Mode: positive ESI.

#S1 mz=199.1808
55.0550 (2%)
69.0706 (3%)
70.0657 (3%)
72.0450 (6%) = C3H6NO+
74.0971 (100%) = C4H12N+
83.0494 (2%)
83.0860 (6%) = C6H11+
98.0607 (2%)
100.0761 (32%) = C5H10NO+ loss of C6H13N
107.0858 (2%)
117.1023 (3%)
128.0199 (2%)
128.9511 (2%)
140.0708 (2%)
194.0427 (9%)
199.1801 (24%) = precursor
What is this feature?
C11H23N2O+; most likely C11H22N2O as [M+H]+. No structure assigned. Likely class: Organic carbonic acids and derivatives. Estimated probability 0.94. RT 68 s.
Chance of each structure for C11H22N2O [M+H]+: 0.20 3-cyclohexyl-1,1-diethylurea, CCN(CC)C(=O)NC1CCCCC1; 0.80 not listed

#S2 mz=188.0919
56.0502 (3%)
57.0342 (2%)
60.0451 (11%) = C2H6NO+
68.0501 (2%)
69.0342 (9%) = C4H5O+
72.0449 (3%)
82.0655 (8%) = C5H8N+
83.0497 (20%) = C5H7O+
84.0449 (65%) = C4H6NO+
85.0290 (3%)
86.0607 (14%) = C4H8NO+
96.0451 (6%) = C5H6NO+ loss of C3H8O3
97.0287 (3%)
98.0603 (5%) = C5H8NO+ loss of C3H6O3
100.0762 (5%) = C5H10NO+ loss of C3H4O3
101.0600 (2%)
110.0601 (11%) = C6H8NO+ loss of C2H6O3
111.0444 (46%) = C6H7O2+ loss of C2H7NO2
114.0554 (12%) = C5H8NO2+ loss of C3H6O2
124.0756 (2%)
126.0551 (46%) = C6H8NO2+ loss of C2H6O2
128.0708 (100%) = C6H10NO2+ loss of C2H4O2
129.0546 (4%)
140.0710 (3%)
140.9514 (4%)
146.0813 (19%) = C6H12NO3+ loss of C2H2O
152.0706 (6%) = C8H10NO2+ loss of 2 H2O
156.0655 (8%) = C7H10NO3+ loss of CH4O
167.0555 (7%)
170.0813 (23%) = C8H12NO3+ loss of H2O
188.0912 (12%) = precursor
Identity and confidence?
Ion formula C8H14NO4+; adduct and structure open. Likely class: Organooxygen compounds. Estimated probability 1.00. RT 72 s.

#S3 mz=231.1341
83.0497 (4%)
86.0606 (100%) = C4H8NO+
86.0968 (2%)
87.0448 (3%)
100.0764 (10%) = C5H10NO+
101.0599 (2%)
104.0710 (4%)
111.0444 (9%) = C6H7O2+
128.0710 (15%) = C6H10NO2+
150.0917 (13%) = C9H12NO+ loss of CH7NO3
168.1017 (3%)
178.0862 (14%) = C10H12NO2+ loss of 2 H2O + NH3
186.1126 (12%) = C9H16NO3+ loss of CH3NO
196.0973 (3%)
207.9818 (5%)
208.9547 (5%)
214.1061 (6%)
220.2721 (3%)
Identity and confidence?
C10H19N2O4+; most likely C10H18N2O4 as [M+H]+. No structure assigned. Likely class: Carboxylic acids and derivatives. Estimated probability 0.93. RT 73 s.

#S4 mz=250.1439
58.0659 (1%) = C3H8N+
60.0451 (2%) = C2H6NO+
69.0343 (1%) = C4H5O+
84.0450 (4%) = C4H6NO+
98.0602 (3%) = C5H8NO+
113.0599 (4%) = C6H9O2+
126.0553 (9%) = C6H8NO2+
132.0652 (1%) = C5H10NO3+
138.0551 (2%) = C7H8NO2+
140.0707 (2%) = C7H10NO2+
141.0544 (2%) = C7H9O3+
146.0960 (1%) = C10H12N+
150.0907 (2%)
158.0812 (2%) = C7H12NO3+ loss of C7H8
162.0910 (2%) = C10H12NO+ loss of C4H8O2
176.0699 (2%)
176.1066 (5%) = C11H14NO+ loss of C3H6O2
182.0816 (1%) = C9H12NO3+ loss of C5H8
186.0911 (2%) = C12H12NO+ loss of C2H8O2
190.1227 (1%) = C12H16NO+ loss of C2H4O2
200.0693 (2%)
204.1019 (3%) = C12H14NO2+ loss of C2H6O
204.1393 (2%) = C13H18NO+ loss of CH2O2
206.1178 (3%) = C12H16NO2+ loss of C2H4O
218.0802 (1%)
220.8625 (4%)
222.1116 (1%)
232.0949 (6%)
232.1336 (5%) = C14H18NO2+ loss of H2O
250.1438 (100%) = precursor
What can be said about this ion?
Ion formula C14H20NO3+; adduct and structure open. Estimated probability 1.00. RT 73 s.

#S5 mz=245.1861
55.0550 (5%) = C4H7+
83.0861 (7%) = C6H11+
100.1124 (100%) = C6H14N+
101.0601 (3%)
111.0443 (3%)
117.1389 (6%) = C6H17N2+
182.1540 (2%)
209.1649 (14%) = C12H21N2O+ loss of 2 H2O
210.1488 (3%)
227.1753 (6%) = C12H23N2O2+ loss of H2O
245.1860 (44%) = precursor
What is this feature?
C12H25N2O3+; most likely C12H24N2O3 as [M+H]+. No structure assigned. Estimated probability 0.99. RT 75 s.
Chance of each structure for C12H24N2O3 [M+H]+: 0.22 6-(6-aminohexylamino)-6-oxohexanoic acid, NCCCCCCNC(=O)CCCCC(=O)O (in silico); 0.78 not listed

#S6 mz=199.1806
55.0548 (2%)
61.0112 (3%)
72.0449 (8%) = C3H6NO+
74.0971 (100%) = C4H12N+
83.0859 (6%) = C6H11+
93.0701 (4%) = C7H9+
95.0495 (2%)
98.0602 (2%)
100.0762 (26%) = C5H10NO+ loss of C6H13N
107.0850 (2%)
111.0440 (4%)
111.0799 (2%)
121.0651 (2%)
139.0752 (3%)
143.0854 (2%)
153.0541 (2%)
154.0855 (2%)
167.0893 (5%)
176.0324 (4%)
194.0427 (7%)
199.1799 (26%) = precursor
What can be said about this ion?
C11H23N2O+; most likely C11H22N2O as [M+H]+. No structure assigned. Likely class: Organic carbonic acids and derivatives. Estimated probability 0.93. RT 76 s.
Chance of each structure for C11H22N2O [M+H]+: 0.20 3-cyclohexyl-1,1-diethylurea, CCN(CC)C(=O)NC1CCCCC1; 0.80 not listed

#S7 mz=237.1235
72.0815 (3%) = C4H10N+
93.0706 (4%) = C7H9+
113.9644 (2%)
115.9643 (24%)
122.0599 (3%) = C7H8NO+
131.9754 (3%)
133.9744 (15%)
135.9999 (3%)
136.0757 (5%) = C8H10NO+
146.0599 (12%) = C9H8NO+ loss of C3H9NO2
150.0913 (3%) = C9H12NO+ loss of C3H5NO2
162.0915 (3%) = C10H12NO+ loss of C2H5NO2
164.0712 (9%) = C9H10NO2+ loss of C3H7NO
164.1063 (3%)
174.0544 (4%)
175.1241 (5%) = C11H15N2+ loss of CH2O3
177.1026 (4%) = C10H13N2O+ loss of C2H4O2
178.0727 (4%)
191.0842 (3%)
191.1179 (9%) = C11H15N2O+ loss of CH2O2
201.1031 (4%) = C12H13N2O+ loss of 2 H2O
209.1283 (3%) = C11H17N2O2+ loss of CO
219.0779 (5%)
219.0897 (3%)
219.1133 (33%) = C12H15N2O2+ loss of H2O
219.1525 (4%)
220.0159 (9%)
237.1247 (100%) = precursor
What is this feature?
Ion formula C12H17N2O3+; adduct and structure open. Estimated probability 0.98. RT 77 s.

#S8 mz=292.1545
74.0974 (3%) = C4H12N+
96.0814 (2%) = C6H10N+
111.0445 (2%) = C6H7O2+
170.1613 (1%)
180.1015 (3%) = C10H14NO2+
197.0398 (2%)
218.1185 (2%) = C13H16NO2+ loss of C3H6O2
219.2575 (6%)
232.1313 (2%)
274.1136 (3%)
274.1443 (11%) = C16H20NO3+ loss of H2O
292.1550 (100%) = precursor
Which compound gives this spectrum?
Ion formula C16H22NO4+; adduct and structure open. Estimated probability 0.95. RT 77 s.

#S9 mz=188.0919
56.0501 (5%) = C3H6N+
60.0450 (9%) = C2H6NO+
67.9356 (5%)
69.0340 (14%) = C4H5O+
72.0449 (5%) = C3H6NO+
82.0651 (5%) = C5H8N+
83.0495 (12%) = C5H7O+
84.0449 (100%) = C4H6NO+
85.0288 (9%) = C4H5O2+
86.0604 (9%) = C4H8NO+
96.0446 (12%) = C5H6NO+ loss of C3H8O3
96.0810 (4%) = C6H10N+ loss of C2H4O4
97.0287 (11%) = C5H5O2+ loss of C3H9NO2
100.0759 (10%) = C5H10NO+ loss of C3H4O3
110.0601 (8%) = C6H8NO+ loss of C2H6O3
111.0441 (13%) = C6H7O2+ loss of C2H7NO2
114.0551 (13%) = C5H8NO2+ loss of C3H6O2
114.0914 (6%) = C6H12NO+ loss of C2H2O3
123.1174 (5%)
124.0755 (6%) = C7H10NO+ loss of CH2O2 + H2O
126.0551 (60%) = C6H8NO2+ loss of C2H6O2
126.9717 (5%)
128.0706 (45%) = C6H10NO2+ loss of C2H4O2
129.0546 (7%) = C6H9O3+ loss of C2H5NO
140.9508 (9%)
142.0855 (5%)
146.0810 (16%) = C6H12NO3+ loss of C2H2O
146.9730 (6%)
149.0454 (5%)
156.0656 (9%) = C7H10NO3+ loss of CH4O
160.0970 (6%) = C7H14NO3+ loss of CO
164.9472 (4%)
167.0554 (20%)
170.0818 (7%) = C8H12NO3+ loss of H2O
188.0903 (15%) = precursor
Identity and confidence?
Ion formula C8H14NO4+; adduct and structure open. Likely class: Organooxygen compounds. Estimated probability 1.00. RT 77 s.
Chance of each structure for C8H15NO5 [M+H-H2O]+: 0.30 2-(Acetylamino)-2,6-Dideoxy-Alpha-Galactopyranose, CC(=O)NC1C(O)OC(C)C(O)C1O; 0.17 3-acetamido-3,6-dideoxy-glucose, CC(=O)NC1C(O)C(C)OC(O)C1O; 0.53 not listed

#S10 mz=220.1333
55.0321 (2%)
55.0348 (1%)
55.0548 (1%) = C4H7+
69.0340 (2%) = C4H5O+
81.0342 (2%) = C5H5O+
83.0493 (1%) = C5H7O+
85.0655 (7%) = C5H9O+
86.0599 (1%)
88.0760 (3%) = C4H10NO+
97.0650 (3%) = C6H9O+
111.0441 (3%) = C6H7O2+
113.0600 (26%) = C6H9O2+
126.0553 (2%) = C6H8NO2+ loss of C7H10
128.0709 (2%) = C6H10NO2+ loss of C7H8
132.1019 (1%) = C6H14NO2+ loss of C7H4
142.0845 (1%)
146.0966 (1%) = C10H12N+ loss of C3H6O2
148.0759 (1%) = C9H10NO+ loss of C4H8O
160.0746 (1%)
160.1117 (2%) = C11H14N+ loss of C2H4O2
162.0909 (2%) = C10H12NO+ loss of C3H6O
164.0712 (1%) = C9H10NO2+ loss of C4H8
170.0815 (2%)
174.0910 (2%) = C11H12NO+ loss of C2H6O
174.1277 (3%) = C12H16N+ loss of CH2O2
189.0660 (1%)
202.0857 (1%)
202.1230 (3%) = C13H16NO+ loss of H2O
220.1330 (100%) = precursor
Annotation?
Ion formula C13H18NO2+; adduct and structure open. Estimated probability 0.99. RT 78 s.

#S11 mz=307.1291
74.0970 (18%) = C4H12N+
99.0439 (3%) = C5H7O2+
124.0765 (3%) = C7H10NO+
131.0866 (3%) = C10H11+
136.0760 (2%) = C8H10NO+
145.1023 (3%) = C11H13+
159.0815 (3%) = C11H11O+
162.0910 (2%) = C10H12NO+
171.0808 (3%) = C12H11O+
173.0959 (3%) = C12H13O+
187.0746 (3%)
189.0548 (2%) = C11H9O3+
205.7726 (3%)
215.0706 (3%) = C13H11O3+ loss of C2H8N2O2
215.1055 (3%)
218.0815 (4%) = C12H12NO3+ loss of C3H7NO2
219.1113 (3%)
243.1121 (5%)
244.0962 (3%)
245.1288 (7%) = C14H17N2O2+ loss of CH2O3
247.1084 (3%) = C13H15N2O3+ loss of C2H4O2
261.0810 (5%)
261.1232 (6%) = C14H17N2O3+ loss of CH2O2
262.1100 (3%)
271.1068 (5%)
289.0798 (6%)
289.1187 (32%) = C15H17N2O4+ loss of H2O
289.1525 (4%)
290.1018 (3%)
307.1294 (100%) = precursor
Annotation?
Ion formula C15H19N2O5+; adduct and structure open. Estimated probability 0.99. RT 79 s.

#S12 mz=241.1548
85.0653 (48%) = C5H9O+
96.0812 (100%) = C6H10N+
97.0651 (10%) = C6H9O+
100.0761 (2%)
110.0602 (2%)
113.1076 (2%)
114.0917 (3%)
124.0760 (3%)
149.0597 (2%)
195.1139 (2%)
205.1337 (4%)
223.1082 (2%)
223.1441 (38%) = C12H19N2O2+ loss of H2O
224.1280 (3%)
241.1554 (43%) = precursor
Identity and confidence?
Ion formula C12H21N2O3+; adduct and structure open. Estimated probability 1.00. RT 80 s.

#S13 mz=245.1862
55.0551 (3%)
69.0706 (10%) = C5H9+
74.0970 (5%) = C4H12N+
79.0549 (4%) = C6H7+
83.0861 (3%)
96.0812 (8%) = C6H10N+
97.0651 (4%) = C6H9O+
100.1125 (42%) = C6H14N+
114.0916 (100%) = C6H12NO+
115.0759 (4%) = C6H11O2+
117.1387 (3%)
128.0196 (4%)
132.1020 (26%) = C6H14NO2+
198.9264 (7%)
199.0766 (3%)
199.9273 (2%)
200.1280 (6%) = C10H18NO3+ loss of C2H7N
209.1644 (8%)
210.1122 (2%)
210.1488 (2%)
216.9365 (7%)
221.9449 (3%)
227.1751 (18%) = C12H23N2O2+ loss of H2O
228.1594 (60%) = C12H22NO3+ loss of NH3
228.1856 (2%)
245.1864 (51%) = precursor
Best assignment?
C12H25N2O3+; most likely C12H24N2O3 as [M+H]+. No structure assigned. Estimated probability 0.94. RT 81 s.
Chance of each structure for C12H24N2O3 [M+H]+: 0.48 N-(6-aminohexanoyl)-6-aminohexanoic acid, NCCCCCC(=O)NCCCCCC(=O)O; 0.09 2-(6-aminohexanoylamino)-4-methylpentanoic acid, CC(C)CC(NC(=O)CCCCCN)C(=O)O; 0.43 not listed

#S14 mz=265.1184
83.0499 (2%) = C5H7O+
95.0498 (2%) = C6H7O+
110.0603 (2%) = C6H8NO+
121.0659 (2%) = C8H9O+
133.0644 (2%) = C9H9O+
135.0808 (3%) = C9H11O+
136.0005 (2%)
145.1017 (2%) = C11H13+
161.0952 (2%)
163.0744 (3%)
173.1080 (3%) = C11H13N2+ loss of C2H4O4
176.1069 (3%) = C11H14NO+ loss of C2H3NO3
191.1178 (3%) = C11H15N2O+ loss of C2H2O3
201.1029 (2%) = C12H13N2O+ loss of CH2O2 + H2O
202.0863 (3%) = C12H12NO2+ loss of CH5NO2
203.1187 (2%) = C12H15N2O+ loss of CH2O3
204.1015 (2%) = C12H14NO2+ loss of CH3NO2
219.1138 (15%) = C12H15N2O2+ loss of CH2O2
220.0953 (2%)
220.9776 (5%)
221.1287 (2%) = C12H17N2O2+ loss of CO2
229.0965 (4%)
233.1297 (3%)
237.1256 (4%)
247.0759 (2%)
247.1079 (32%) = C13H15N2O3+ loss of H2O
247.1421 (4%)
248.0907 (2%)
265.1190 (100%) = precursor
Which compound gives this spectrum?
Ion formula C13H17N2O4+; adduct and structure open. Estimated probability 0.99. RT 81 s.

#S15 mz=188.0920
55.0550 (8%) = C4H7+
56.0502 (6%) = C3H6N+
59.0498 (6%) = C3H7O+
60.0451 (29%) = C2H6NO+
69.0341 (11%) = C4H5O+
72.0450 (6%) = C3H6NO+
82.0655 (12%) = C5H8N+
83.0498 (68%) = C5H7O+
84.0449 (82%) = C4H6NO+
84.0814 (5%) = C5H10N+
85.0293 (6%) = C4H5O2+
86.0605 (23%) = C4H8NO+
88.0398 (6%) = C3H6NO2+
97.0288 (6%) = C5H5O2+ loss of C3H9NO2
98.0604 (10%) = C5H8NO+ loss of C3H6O3
99.0447 (6%) = C5H7O2+ loss of C3H7NO2
100.0763 (10%) = C5H10NO+ loss of C3H4O3
110.0603 (30%) = C6H8NO+ loss of C2H6O3
111.0443 (77%) = C6H7O2+ loss of C2H7NO2
124.0757 (7%) = C7H10NO+ loss of CH2O2 + H2O
126.0550 (46%) = C6H8NO2+ loss of C2H6O2
128.0708 (100%) = C6H10NO2+ loss of C2H4O2
140.9508 (14%)
142.0867 (6%) = C7H12NO2+ loss of CH2O2
144.0806 (6%)
146.0819 (7%) = C6H12NO3+ loss of C2H2O
152.0707 (7%) = C8H10NO2+ loss of 2 H2O
160.0759 (7%)
160.0966 (9%) = C7H14NO3+ loss of CO
164.9470 (8%)
167.0547 (30%)
170.0272 (12%)
170.0816 (41%) = C8H12NO3+ loss of H2O
188.0906 (29%) = precursor
What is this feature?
Ion formula C8H14NO4+; adduct and structure open. Likely class: Organooxygen compounds. Estimated probability 1.00. RT 83 s.

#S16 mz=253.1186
60.0450 (4%) = C2H6NO+
95.0497 (3%) = C6H7O+
98.9843 (3%)
109.0651 (4%) = C7H9O+
119.0857 (6%) = C9H11+
120.0810 (6%) = C8H10N+
121.0646 (4%) = C8H9O+
122.0600 (4%) = C7H8NO+
124.0755 (5%) = C7H10NO+
128.0190 (3%)
136.0755 (4%) = C8H10NO+
137.0594 (5%) = C8H9O2+
141.0545 (4%) = C7H9O3+
147.0800 (4%) = C10H11O+
148.1002 (4%) = C9H12N2+•
150.0918 (4%) = C9H12NO+
153.1001 (12%)
161.0605 (4%) = C10H9O2+ loss of C2H8N2O2
162.0914 (5%) = C10H12NO+ loss of C2H5NO3
166.0863 (3%) = C9H12NO2+ loss of C3H5NO2
175.0863 (7%) = C10H11N2O+ loss of C2H6O3
176.0695 (4%)
190.0849 (3%)
193.0988 (4%) = C10H13N2O2+ loss of C2H4O2
197.1176 (4%) = C11H17O3+ loss of CN2O
203.0816 (13%) = C11H11N2O2+ loss of CH6O2
207.1125 (11%) = C11H15N2O2+ loss of CH2O2
209.0940 (3%)
217.0978 (13%) = C12H13N2O2+ loss of 2 H2O
221.0923 (25%) = C11H13N2O3+ loss of CH4O
221.1276 (8%)
225.1220 (3%)
235.1083 (27%) = C12H15N2O3+ loss of H2O
235.1427 (4%)
247.8779 (5%)
253.1183 (100%) = precursor
What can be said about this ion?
C12H17N2O4+; most likely C12H16N2O4 as [M+H]+. No structure assigned. Estimated probability 0.90. RT 84 s.

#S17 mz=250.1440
84.0450 (1%) = C4H6NO+
91.0553 (1%) = C7H7+
98.0608 (2%) = C5H8NO+
122.0603 (1%) = C7H8NO+
124.0759 (7%) = C7H10NO+
126.0554 (3%) = C6H8NO2+
135.1047 (1%) = C9H13N+•
146.0815 (2%) = C6H12NO3+
148.1121 (1%) = C10H14N+
160.1122 (2%) = C11H14N+ loss of C3H6O3
162.0908 (2%)
168.0659 (2%) = C8H10NO3+ loss of C6H10
176.1077 (2%) = C11H14NO+ loss of C3H6O2
178.0863 (2%) = C10H12NO2+ loss of C4H8O
178.1225 (1%) = C11H16NO+ loss of C3H4O2
188.1073 (2%) = C12H14NO+ loss of C2H6O2
190.0873 (2%) = C11H12NO2+ loss of C3H8O
190.1226 (5%) = C12H16NO+ loss of C2H4O2
204.1020 (3%) = C12H14NO2+ loss of C2H6O
205.1306 (2%)
206.1180 (3%) = C12H16NO2+ loss of C2H4O
208.0977 (2%) = C11H14NO3+ loss of C3H6
219.9061 (6%)
222.1140 (2%) = C12H16NO3+ loss of C2H4
229.0014 (2%)
232.0965 (5%)
232.1354 (6%)
250.1440 (100%) = precursor
Annotation?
Ion formula C14H20NO3+; adduct and structure open. Estimated probability 0.98. RT 85 s.

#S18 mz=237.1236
55.0186 (2%) = C3H3O+
79.0543 (3%) = C6H7+
91.0548 (3%) = C7H7+
109.0651 (3%) = C7H9O+
113.9640 (3%)
115.9644 (14%)
119.0854 (3%) = C9H11+
121.0660 (4%) = C8H9O+
121.0760 (12%) = C7H9N2+
122.0599 (9%) = C7H8NO+
124.0396 (3%) = C6H6NO2+
131.0848 (2%)
133.9743 (7%)
135.0806 (3%) = C9H11O+
140.0708 (14%) = C7H10NO2+ loss of C5H7NO
148.0757 (3%) = C9H10NO+ loss of C3H7NO2
149.0594 (4%) = C9H9O2+ loss of C3H8N2O
149.0962 (3%) = C10H13O+ loss of C2H4N2O2
150.0910 (3%) = C9H12NO+ loss of C3H5NO2
173.0576 (3%)
175.1227 (6%) = C11H15N2+ loss of CH2O3
176.1076 (3%) = C11H14NO+ loss of CH3NO2
177.0531 (4%)
177.1030 (3%) = C10H13N2O+ loss of C2H4O2
178.0862 (4%) = C10H12NO2+ loss of C2H5NO
191.1177 (5%) = C11H15N2O+ loss of CH2O2
192.1016 (6%) = C11H14NO2+ loss of CH3NO
201.1028 (5%) = C12H13N2O+ loss of 2 H2O
205.0971 (7%) = C11H13N2O2+ loss of CH4O
205.1333 (4%)
209.1284 (3%) = C11H17N2O2+ loss of CO
219.0788 (10%)
219.1133 (26%) = C12H15N2O2+ loss of H2O
219.1491 (6%)
220.0964 (7%)
237.1234 (100%) = precursor
What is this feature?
Ion formula C12H17N2O3+; adduct and structure open. Estimated probability 0.99. RT 87 s.

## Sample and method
Source given for the study: environmental samples
Mass spectrometer: Q Exactive
This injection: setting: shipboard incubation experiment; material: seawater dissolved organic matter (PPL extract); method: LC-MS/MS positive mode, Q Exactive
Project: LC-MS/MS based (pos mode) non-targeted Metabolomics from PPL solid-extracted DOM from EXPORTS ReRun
Keywords: dom, EXPORTS, Marine Metabolomics
Repository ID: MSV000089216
